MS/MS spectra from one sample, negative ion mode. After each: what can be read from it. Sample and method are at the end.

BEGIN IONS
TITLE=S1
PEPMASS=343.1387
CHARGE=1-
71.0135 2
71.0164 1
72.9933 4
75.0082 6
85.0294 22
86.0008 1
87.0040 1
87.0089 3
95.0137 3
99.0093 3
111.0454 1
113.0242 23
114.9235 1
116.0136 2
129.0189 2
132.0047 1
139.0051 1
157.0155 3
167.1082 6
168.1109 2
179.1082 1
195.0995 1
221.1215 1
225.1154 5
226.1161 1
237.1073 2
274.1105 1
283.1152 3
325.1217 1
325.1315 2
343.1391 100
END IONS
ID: Composition C16H23O8-; not identified further. Estimated probability 0.98. Retention 6.4 min. CE 15.
Annotated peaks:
343.1391 = C16H23O8- precursor
325.1315 = C16H21O7- loss of H2O
225.1154 = C12H17O4-
179.1082 = C11H15O2-
167.1082 = C10H15O2-
157.0155 = C6H5O5-
129.0189 = C5H5O4-
113.0242 = C5H5O3-
111.0454 = C6H7O2-
99.0093 = C4H3O3-
95.0137 = C5H3O2-
87.0089 = C3H3O3-
85.0294 = C4H5O2-
75.0082 = C2H3O3-
72.9933 = C2HO3-
71.0135 = C3H3O2-

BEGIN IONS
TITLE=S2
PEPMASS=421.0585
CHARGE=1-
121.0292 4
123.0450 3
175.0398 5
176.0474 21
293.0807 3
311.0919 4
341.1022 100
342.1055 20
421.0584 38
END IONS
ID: Ion C19H17O9S-, likely [M-H]- of C19H18O9S; structure open. Estimated probability 0.96. Retention 6.6 min. CE 15.
Annotated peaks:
421.0584 = C19H17O9S- precursor
341.1022 = C19H17O6- loss of SO3
311.0919 = C18H15O5-
175.0398 = C10H7O3-

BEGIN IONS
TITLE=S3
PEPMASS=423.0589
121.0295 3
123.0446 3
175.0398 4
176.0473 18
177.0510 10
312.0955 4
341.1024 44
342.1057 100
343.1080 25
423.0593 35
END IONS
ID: No annotation. Retention 6.6 min. CE 15.

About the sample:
Instrument: Waters SYNAPT G2-S
